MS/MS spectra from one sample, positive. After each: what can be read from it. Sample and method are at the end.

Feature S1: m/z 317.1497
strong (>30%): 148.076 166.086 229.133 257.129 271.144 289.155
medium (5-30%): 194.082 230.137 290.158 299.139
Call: Likely formula C17H20N2O4 ([M+H]+, ion C17H21N2O4+). Estimated probability 0.84. tR 3.4 min.
Peaks:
299.139: C17H19N2O3+ loss of H2O
289.155: C16H21N2O3+ loss of CO
271.144: C16H19N2O2+ loss of CH2O2
257.129: C15H17N2O2+ loss of C2H4O2
229.133: C14H17N2O+ loss of C3H4O3
194.082: C10H12NO3+ loss of C7H9NO
166.086: C9H12NO2+ loss of C8H9NO2
148.076: C9H10NO+ loss of C8H11NO3

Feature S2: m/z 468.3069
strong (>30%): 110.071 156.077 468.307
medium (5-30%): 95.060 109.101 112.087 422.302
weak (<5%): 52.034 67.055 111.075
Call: Likely formula C24H41N3O6 ([M+H]+, ion C24H42N3O6+). Estimated probability 0.95. tR 3.3 min.
Peaks:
468.307: precursor
422.302: C23H40N3O4+ loss of CH2O2
156.077: C6H10N3O2+
112.087: C5H10N3+
110.071: C5H8N3+
109.101: C8H13+
95.060: C5H7N2+
67.055: C5H7+

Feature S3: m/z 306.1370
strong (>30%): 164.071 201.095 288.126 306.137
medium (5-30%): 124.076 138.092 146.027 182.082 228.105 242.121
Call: Likely formula C13H23NO5S ([M+H]+, ion C13H24NO5S+). Estimated probability 0.89. tR 2.9 min.
Peaks:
306.137: precursor
288.126: C13H22NO4S+ loss of H2O
242.121: C12H20NO2S+ loss of CH2O2 + H2O
228.105: C11H18NO2S+ loss of C2H6O3
201.095: C10H17O2S+ loss of C3H7NO3
182.082: C9H12NO3+ loss of C4H12O2S
164.071: C9H10NO2+ loss of C4H14O3S
146.027: C5H8NO2S+ loss of C8H16O3
138.092: C8H12NO+ loss of C5H12O4S
124.076: C7H10NO+ loss of C6H14O4S

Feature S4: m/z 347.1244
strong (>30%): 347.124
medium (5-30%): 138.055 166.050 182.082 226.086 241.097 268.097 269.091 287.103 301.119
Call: Likely formula C17H18N2O6 ([M+H]+, ion C17H19N2O6+). Estimated probability 0.79. tR 2.8 min.
Peaks:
347.124: precursor
301.119: C16H17N2O4+ loss of CH2O2
287.103: C15H15N2O4+ loss of C2H4O2
268.097: C16H14NO3+ loss of CH5NO3
241.097: C14H13N2O2+ loss of C3H6O4
226.086: C14H12NO2+ loss of C3H7NO4
182.082: C9H12NO3+ loss of C8H7NO3
166.050: C8H8NO3+ loss of C9H11NO3
138.055: C7H8NO2+

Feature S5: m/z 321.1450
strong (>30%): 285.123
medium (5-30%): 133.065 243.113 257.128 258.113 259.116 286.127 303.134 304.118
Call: Likely formula C16H20N2O5 ([M+H]+, ion C16H21N2O5+). Estimated probability 0.89. tR 3.0 min.
Peaks:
304.118: C16H18NO5+ loss of NH3
303.134: C16H19N2O4+ loss of H2O
285.123: C16H17N2O3+ loss of 2 H2O
258.113: C15H16NO3+ loss of CH5NO2
257.128: C15H17N2O2+ loss of CH2O2 + H2O
243.113: C14H15N2O2+ loss of C2H6O3
133.065: C9H9O+ loss of C7H12N2O4

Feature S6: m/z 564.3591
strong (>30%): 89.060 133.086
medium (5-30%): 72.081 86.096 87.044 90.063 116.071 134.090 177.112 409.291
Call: The ion is C24H54NO13+. Likely class: Organooxygen compounds. Estimated probability 1.00. tR 2.7 min.
Peaks:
177.112: C8H17O4+
133.086: C6H13O3+
89.060: C4H9O2+
87.044: C4H7O2+

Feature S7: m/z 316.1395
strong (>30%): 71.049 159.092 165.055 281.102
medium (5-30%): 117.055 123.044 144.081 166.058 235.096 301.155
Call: Likely formula C14H18O7 ([M+NH4]+, ion C14H22NO7+). Estimated probability 0.92. tR 2.8 min.
Peaks:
281.102: C14H17O6+ loss of H2O + NH3
235.096: C13H15O4+ loss of CH7NO3
165.055: C9H9O3+ loss of C5H13NO4
123.044: C7H7O2+ loss of C7H15NO5
117.055: C5H9O3+ loss of C9H13NO4
71.049: C4H7O+

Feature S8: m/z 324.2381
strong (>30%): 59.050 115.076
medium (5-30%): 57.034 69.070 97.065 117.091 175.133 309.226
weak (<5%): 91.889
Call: Likely formula C15H30O6 ([M+NH4]+, ion C15H34NO6+). Estimated probability 0.97. tR 3.2 min.
Peaks:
175.133: C9H19O3+ loss of C6H15NO3
117.091: C6H13O2+
115.076: C6H11O2+
97.065: C6H9O+
69.070: C5H9+
59.050: C3H7O+
57.034: C3H5O+

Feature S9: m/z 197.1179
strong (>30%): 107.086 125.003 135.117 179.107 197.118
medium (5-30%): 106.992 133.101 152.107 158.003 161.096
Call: Tentative: Loliolide (C11H16O3, [M+H]+), CC1(C)CC(O)CC2(C)OC(=O)C=C12, or a close isomer. tR 2.8 min.
Peaks:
197.118: precursor
179.107: C11H15O2+ loss of H2O
161.096: C11H13O+ loss of 2 H2O
135.117: C10H15+ loss of CH2O3
133.101: C10H13+ loss of CH2O2 + H2O
107.086: C8H11+ loss of C3H6O3

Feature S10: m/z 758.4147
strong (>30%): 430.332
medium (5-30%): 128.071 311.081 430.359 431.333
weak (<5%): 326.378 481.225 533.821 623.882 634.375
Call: Unassigned. tR 3.4 min.

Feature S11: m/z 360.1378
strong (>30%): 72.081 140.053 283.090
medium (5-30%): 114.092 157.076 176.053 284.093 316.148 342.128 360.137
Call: Likely formula C18H21N3O3S ([M+H]+, ion C18H22N3O3S+). Estimated probability 0.83. tR 3.5 min.
Peaks:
360.137: precursor
342.128: C18H20N3O2S+ loss of H2O
316.148: C17H22N3OS+ loss of CO2
283.090: C16H15N2OS+ loss of C2H7NO2
176.053: C10H10NS+ loss of C8H12N2O3
157.076: C10H9N2+
140.053: C7H10NS+
114.092: C6H12NO+
72.081: C4H10N+

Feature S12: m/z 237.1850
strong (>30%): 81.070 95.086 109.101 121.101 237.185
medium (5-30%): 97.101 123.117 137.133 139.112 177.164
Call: The ion is C15H25O2+. Estimated probability 1.00. tR 3.2 min.
Peaks:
237.185: precursor
177.164: C13H21+ loss of C2H4O2
139.112: C9H15O+ loss of C6H10O
137.133: C10H17+ loss of C5H8O2
123.117: C9H15+ loss of C6H10O2
121.101: C9H13+ loss of C6H12O2
109.101: C8H13+ loss of C7H12O2
97.101: C7H13+ loss of C8H12O2
95.086: C7H11+ loss of C8H14O2
81.070: C6H9+ loss of C9H16O2

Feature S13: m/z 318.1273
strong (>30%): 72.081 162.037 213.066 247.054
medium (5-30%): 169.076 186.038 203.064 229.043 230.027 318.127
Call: Likely formula C16H19N3O2S ([M+H]+, ion C16H20N3O2S+). Estimated probability 0.82. tR 3.0 min.
Peaks:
318.127: precursor
247.054: C12H11N2O2S+ loss of C4H9N
230.027: C12H8NO2S+ loss of C4H12N2
229.043: C12H9N2OS+ loss of C4H11NO
213.066: C12H9N2O2+ loss of C4H11NS
203.064: C11H11N2S+ loss of C5H9NO2
186.038: C11H8NS+ loss of C5H12N2O2
169.076: C11H9N2+ loss of C5H11NO2S
162.037: C9H8NS+ loss of C7H12N2O2
72.081: C4H10N+

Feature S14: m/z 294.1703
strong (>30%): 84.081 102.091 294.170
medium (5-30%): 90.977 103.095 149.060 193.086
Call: The ion is C16H24NO4+. Estimated probability 1.00. tR 2.8 min.
Peaks:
294.170: precursor
193.086: C11H13O3+ loss of C5H11NO
149.060: C9H9O2+ loss of C7H15NO2
102.091: C5H12NO+ loss of C11H12O3
84.081: C5H10N+

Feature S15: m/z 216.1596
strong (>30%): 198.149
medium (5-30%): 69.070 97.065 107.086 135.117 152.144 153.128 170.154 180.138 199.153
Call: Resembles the [M+H]+ spectrum of a known compound (CCCC(C)CC(CN)CC(=O)O, m/z 188.1645); the precursor differs by +CO. That gives C11H21NO3 ([M+H]+). The formula is firmer than the structure. tR 3.2 min.
Peaks:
198.149: C11H20NO2+ loss of H2O
180.138: C11H18NO+ loss of 2 H2O
170.154: C10H20NO+ loss of CH2O2
153.128: C10H17O+ loss of CH5NO2
152.144: C10H18N+ loss of CH2O2 + H2O
135.117: C10H15+ loss of CH7NO3
107.086: C8H11+ loss of C3H11NO3
97.065: C6H9O+ loss of C5H13NO2
69.070: C5H9+ loss of C6H13NO3

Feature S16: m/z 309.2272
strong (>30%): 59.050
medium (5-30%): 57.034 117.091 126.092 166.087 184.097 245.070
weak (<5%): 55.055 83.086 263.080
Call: Likely formula C15H32O6 ([M+H]+, ion C15H33O6+). Likely class: Organooxygen compounds. Estimated probability 0.96. tR 3.1 min.
Peaks:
117.091: C6H13O2+ loss of C9H20O4
83.086: C6H11+
59.050: C3H7O+
57.034: C3H5O+
55.055: C4H7+
Chance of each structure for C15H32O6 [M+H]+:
PPG (5), CC(O)COC(C)COC(C)COC(C)COC(C)CO 0.30
CC(O)COCC(C)OC(C)COCC(C)OC(C)CO 0.05
2-[2,3-bis(1-hydroxypropan-2-yloxy)hexoxy]propan-1-ol, CCCC(OC(C)CO)C(COC(C)CO)OC(C)CO 0.05
CC(O)COC(C)COCC(C)OCC(C)OCC(C)O 0.03
other 0.57

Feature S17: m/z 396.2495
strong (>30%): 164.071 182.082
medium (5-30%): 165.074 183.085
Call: C20H34N3O5+ fits the precursor and fragments; [M+H]+ of C20H33N3O5. Structure not assigned. tR 3.1 min.
Peaks:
182.082: C9H12NO3+
164.071: C9H10NO2+

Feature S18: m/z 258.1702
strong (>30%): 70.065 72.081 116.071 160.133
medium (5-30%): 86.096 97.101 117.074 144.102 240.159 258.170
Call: The ion is C13H24NO4+. Likely class: Carboxylic acids and derivatives. Estimated probability 0.99. tR 2.9 min.
Peaks:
258.170: precursor
240.159: C13H22NO3+ loss of H2O
160.133: C8H18NO2+ loss of C5H6O2
144.102: C7H14NO2+ loss of C6H10O2
116.071: C5H10NO2+ loss of C8H14O2
97.101: C7H13+ loss of C6H11NO4
86.096: C5H12N+ loss of C8H12O4
72.081: C4H10N+ loss of C9H14O4
70.065: C4H8N+ loss of C9H16O4

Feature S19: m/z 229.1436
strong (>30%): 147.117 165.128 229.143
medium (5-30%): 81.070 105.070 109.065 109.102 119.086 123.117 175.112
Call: Tentative: FA 12:2;O2 (C12H20O4, [M+H]+). tR 3.1 min.
Peaks:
229.143: precursor
175.112: C12H15O+ loss of 3 H2O
165.128: C11H17O+ loss of CH2O2 + H2O
147.117: C11H15+ loss of CH6O4
123.117: C9H15+ loss of C3H6O4
119.086: C9H11+ loss of C3H10O4
109.102: C8H13+ loss of C4H8O4
109.065: C7H9O+ loss of C5H12O3
105.070: C8H9+ loss of C4H12O4
81.070: C6H9+ loss of C6H12O4

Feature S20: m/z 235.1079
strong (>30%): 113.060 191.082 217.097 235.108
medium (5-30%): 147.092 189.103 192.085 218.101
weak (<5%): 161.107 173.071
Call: The ion is C12H15N2O3+. Estimated probability 1.00. tR 2.8 min.
Peaks:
235.108: precursor
217.097: C12H13N2O2+ loss of H2O
191.082: C10H11N2O2+ loss of C2H4O
189.103: C11H13N2O+ loss of CH2O2
173.071: C10H9N2O+ loss of C2H6O2
161.107: C10H13N2+ loss of C2H2O3
147.092: C9H11N2+ loss of C3H4O3
113.060: C6H9O2+ loss of C6H6N2O
